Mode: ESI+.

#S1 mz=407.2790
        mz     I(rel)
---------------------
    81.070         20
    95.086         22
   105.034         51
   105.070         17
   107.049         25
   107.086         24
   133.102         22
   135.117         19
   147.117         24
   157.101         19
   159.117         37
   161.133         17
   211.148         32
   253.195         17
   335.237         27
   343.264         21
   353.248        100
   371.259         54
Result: C24H38O5, [M+H]+: CC(CCC(=O)O)C1CCC2C3C(=O)C(O)C4CC(O)CCC4(C)C3CCC12C or an isomer (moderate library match). Observed at 3.6 min.
Annotated peaks: 371.259 C24H35O3+; 353.248 C24H33O2+; 343.264 C23H35O2+; 335.237 C24H31O+; 211.148 C16H19+; 161.133 C12H17+; 159.117 C12H15+; 157.101 C12H13+; 147.117 C11H15+; 135.117 C10H15+; 133.102 C10H13+; 107.086 C8H11+; 105.070 C8H9+; 95.086 C7H11+; 81.070 C6H9+

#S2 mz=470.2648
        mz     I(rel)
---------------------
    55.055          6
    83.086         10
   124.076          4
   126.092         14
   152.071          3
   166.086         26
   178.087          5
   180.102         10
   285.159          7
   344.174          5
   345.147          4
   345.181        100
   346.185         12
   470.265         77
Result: The ion is C26H36N3O5+. May be an in-source fragment. Observed at 3.7 min.
Annotated peaks: 470.265 precursor; 345.181 C19H25N2O4+; 285.159 C17H21N2O2+; 180.102 C10H14NO2+; 178.087 C10H12NO2+; 166.086 C9H12NO2+; 126.092 C7H12NO+; 124.076 C7H10NO+; 83.086 C6H11+; 55.055 C4H7+

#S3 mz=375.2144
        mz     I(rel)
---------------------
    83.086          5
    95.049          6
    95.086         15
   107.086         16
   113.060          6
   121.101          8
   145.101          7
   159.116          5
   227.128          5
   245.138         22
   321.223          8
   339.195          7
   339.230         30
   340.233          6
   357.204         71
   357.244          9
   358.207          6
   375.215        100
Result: Ion C20H32NaO5+, likely [M+Na]+ of C20H32O5; structure open. Observed at 3.8 min.
Chance of each structure for C20H32O5 [M+Na]+: Prostaglandin H2, CCCCCC(O)C=CC1C2CC(OO2)C1CC=CCCCC(=O)O, p=36%; Grayanotoxin II, C=C1C2CCC3C(O)C2(CC(O)C2(O)C1CC(O)C2(C)C)CC3(C)O, p=6%; CC(C)C1CC2C3(C)CC4(O)OC(C5C(C)C(O)CC53O)C2(O)C14C, p=4%; something else, p=54%
Annotated peaks: 375.215 precursor; 357.204 C20H30NaO4+; 245.138 C12H21O5+; 227.128 C12H19O4+; 159.116 C12H15+; 145.101 C11H13+; 121.101 C9H13+; 113.060 C6H9O2+; 107.086 C8H11+; 95.086 C7H11+; 95.049 C6H7O+; 83.086 C6H11+

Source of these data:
Source: Mus musculus
MS platform: Q Exactive
Preparation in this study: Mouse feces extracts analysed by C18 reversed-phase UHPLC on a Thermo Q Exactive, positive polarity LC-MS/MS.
Sample metadata: genotype: Fpr1 knockout; material: feces; medium: high-fat diet
Title: SEED - Fpr1
Keywords: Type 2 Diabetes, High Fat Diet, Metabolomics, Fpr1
